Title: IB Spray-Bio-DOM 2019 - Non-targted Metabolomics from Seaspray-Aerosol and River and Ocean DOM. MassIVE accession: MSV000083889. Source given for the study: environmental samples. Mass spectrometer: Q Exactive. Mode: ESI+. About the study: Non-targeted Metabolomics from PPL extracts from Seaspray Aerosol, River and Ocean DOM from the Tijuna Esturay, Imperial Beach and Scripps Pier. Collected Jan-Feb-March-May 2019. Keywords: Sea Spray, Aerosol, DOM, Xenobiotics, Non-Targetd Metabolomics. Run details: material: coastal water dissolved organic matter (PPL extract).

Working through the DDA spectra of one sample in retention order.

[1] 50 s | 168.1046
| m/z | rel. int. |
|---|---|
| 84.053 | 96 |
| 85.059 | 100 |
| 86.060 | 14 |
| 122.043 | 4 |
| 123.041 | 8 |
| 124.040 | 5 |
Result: Not annotated.

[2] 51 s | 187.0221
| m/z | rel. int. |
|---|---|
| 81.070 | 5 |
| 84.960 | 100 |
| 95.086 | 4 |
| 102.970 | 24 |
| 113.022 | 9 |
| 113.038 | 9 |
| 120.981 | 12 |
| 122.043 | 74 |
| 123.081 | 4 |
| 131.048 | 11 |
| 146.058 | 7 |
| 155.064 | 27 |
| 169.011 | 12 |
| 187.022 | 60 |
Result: Unassigned.

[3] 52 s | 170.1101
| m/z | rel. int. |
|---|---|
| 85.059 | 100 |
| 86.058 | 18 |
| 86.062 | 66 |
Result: Unknown.

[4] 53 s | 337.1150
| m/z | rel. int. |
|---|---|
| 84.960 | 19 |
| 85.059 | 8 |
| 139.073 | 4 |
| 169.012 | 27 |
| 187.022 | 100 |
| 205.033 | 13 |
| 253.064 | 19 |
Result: No confident match or formula.

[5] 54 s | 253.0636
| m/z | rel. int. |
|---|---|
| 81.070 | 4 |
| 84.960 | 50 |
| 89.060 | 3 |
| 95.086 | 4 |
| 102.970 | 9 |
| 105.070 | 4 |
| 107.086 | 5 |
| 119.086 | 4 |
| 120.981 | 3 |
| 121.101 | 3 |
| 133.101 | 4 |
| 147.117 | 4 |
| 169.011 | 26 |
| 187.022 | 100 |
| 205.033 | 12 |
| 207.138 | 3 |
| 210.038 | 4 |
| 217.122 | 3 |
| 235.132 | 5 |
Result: No annotation.

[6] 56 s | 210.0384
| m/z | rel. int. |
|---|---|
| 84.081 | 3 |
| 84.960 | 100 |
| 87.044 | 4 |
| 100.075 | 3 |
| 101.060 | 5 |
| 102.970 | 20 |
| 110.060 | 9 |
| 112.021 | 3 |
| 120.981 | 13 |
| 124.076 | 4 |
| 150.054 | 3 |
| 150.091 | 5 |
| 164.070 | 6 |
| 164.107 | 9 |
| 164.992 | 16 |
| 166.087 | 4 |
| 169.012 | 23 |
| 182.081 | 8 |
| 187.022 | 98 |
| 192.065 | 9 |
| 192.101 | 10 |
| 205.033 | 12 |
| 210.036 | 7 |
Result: Unknown.

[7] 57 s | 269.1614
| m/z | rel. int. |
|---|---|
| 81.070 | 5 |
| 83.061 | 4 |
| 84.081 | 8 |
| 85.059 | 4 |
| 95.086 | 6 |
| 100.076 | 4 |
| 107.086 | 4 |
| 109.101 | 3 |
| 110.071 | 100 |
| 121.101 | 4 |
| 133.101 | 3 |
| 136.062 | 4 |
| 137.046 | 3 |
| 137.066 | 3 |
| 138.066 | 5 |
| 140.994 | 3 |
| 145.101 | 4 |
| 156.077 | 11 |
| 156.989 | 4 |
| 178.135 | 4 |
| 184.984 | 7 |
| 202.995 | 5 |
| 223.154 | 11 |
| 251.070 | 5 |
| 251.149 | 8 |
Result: Level 3: C12H20N4O3 | [M+H]+ | Histidinyl-Isoleucine or isomer | NC(Cc1c[nH]cn1)C(=O)NC(C(=O)O)C(C)CC Could also be Histidinyl-Leucine (CC(C)CC(NC(=O)C(N)Cc1c[nH]cn1)C(=O)O). Belongs to Carboxylic acids and derivatives.

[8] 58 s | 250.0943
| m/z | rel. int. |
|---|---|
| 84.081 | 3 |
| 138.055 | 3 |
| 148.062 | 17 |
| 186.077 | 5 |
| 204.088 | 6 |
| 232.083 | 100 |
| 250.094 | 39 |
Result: Ion C10H12N5O3+, likely [M+H]+ of C10H11N5O3; structure open. (p = 0.95).
Candidates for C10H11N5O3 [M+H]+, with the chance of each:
- O=C(O)C(=CCNc1ncnc2nc[nH]c12)CO (in silico) (8%)
- 8,5'-Cyclo-2'-deoxyadenosine, Nc1ncnc2c1nc1n2C2CC(O)C(O2)C1O (6%)
- other (86%)

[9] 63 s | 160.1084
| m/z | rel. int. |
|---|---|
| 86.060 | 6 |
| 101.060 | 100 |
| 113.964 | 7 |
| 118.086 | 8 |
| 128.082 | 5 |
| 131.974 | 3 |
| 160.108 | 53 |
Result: Ion C6H14N3O2+, likely [M+H]+ of C6H13N3O2; structure open. Class: Carboxylic acids and derivatives. (p = 1.00).
Candidates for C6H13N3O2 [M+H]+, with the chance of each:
- Guanidinobutyric acid methyl ester, COC(=O)CCCNC(=N)N (38%)
- delta-guanidinovaleric acid, N=C(N)NCCCCC(=O)O (7%)
- other (55%)

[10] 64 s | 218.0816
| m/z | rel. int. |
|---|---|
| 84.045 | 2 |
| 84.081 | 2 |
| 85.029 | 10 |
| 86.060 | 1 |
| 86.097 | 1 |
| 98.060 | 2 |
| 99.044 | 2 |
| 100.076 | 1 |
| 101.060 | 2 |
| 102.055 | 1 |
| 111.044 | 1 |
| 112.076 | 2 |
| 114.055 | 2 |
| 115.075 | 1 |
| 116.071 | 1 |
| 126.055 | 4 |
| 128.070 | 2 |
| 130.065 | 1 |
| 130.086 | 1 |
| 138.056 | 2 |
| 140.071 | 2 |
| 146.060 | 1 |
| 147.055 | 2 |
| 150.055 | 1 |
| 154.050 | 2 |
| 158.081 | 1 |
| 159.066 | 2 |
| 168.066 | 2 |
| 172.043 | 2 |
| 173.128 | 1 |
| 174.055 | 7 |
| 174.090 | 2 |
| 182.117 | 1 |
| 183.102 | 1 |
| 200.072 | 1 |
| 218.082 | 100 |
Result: Ion formula C12H12NO3+; adduct and structure open. (p = 0.94)

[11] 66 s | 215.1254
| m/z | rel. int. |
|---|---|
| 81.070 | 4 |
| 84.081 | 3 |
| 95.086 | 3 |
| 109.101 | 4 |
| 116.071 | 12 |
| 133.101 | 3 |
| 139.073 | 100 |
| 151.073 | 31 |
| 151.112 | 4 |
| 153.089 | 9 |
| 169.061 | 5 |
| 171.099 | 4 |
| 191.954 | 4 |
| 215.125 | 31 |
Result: Ion C7H15N6O2+, likely [M+H]+ of C7H14N6O2; structure open. (p = 0.95).
Candidates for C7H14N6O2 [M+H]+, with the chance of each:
- 2-N,2-N-bis(methoxymethyl)-1,3,5-triazine-2,4,6-triamine, COCN(COC)c1nc(N)nc(N)n1 (30%)
- 2-N,4-N-bis(methoxymethyl)-1,3,5-triazine-2,4,6-triamine, COCNc1nc(N)nc(NCOC)n1 (30%)
- other (40%)

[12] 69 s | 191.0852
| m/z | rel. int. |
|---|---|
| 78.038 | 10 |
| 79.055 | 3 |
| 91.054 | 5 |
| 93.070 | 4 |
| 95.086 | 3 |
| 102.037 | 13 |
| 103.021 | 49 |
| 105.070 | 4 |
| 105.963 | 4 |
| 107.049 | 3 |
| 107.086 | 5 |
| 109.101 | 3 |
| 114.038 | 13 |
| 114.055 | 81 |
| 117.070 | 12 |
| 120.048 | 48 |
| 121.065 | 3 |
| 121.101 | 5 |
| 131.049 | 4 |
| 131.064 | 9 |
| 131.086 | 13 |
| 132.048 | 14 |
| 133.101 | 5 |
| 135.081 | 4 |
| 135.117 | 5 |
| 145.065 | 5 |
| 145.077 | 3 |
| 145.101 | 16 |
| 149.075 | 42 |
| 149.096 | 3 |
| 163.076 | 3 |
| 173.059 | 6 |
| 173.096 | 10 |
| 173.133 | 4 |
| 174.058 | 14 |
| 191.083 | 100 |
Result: Unknown.
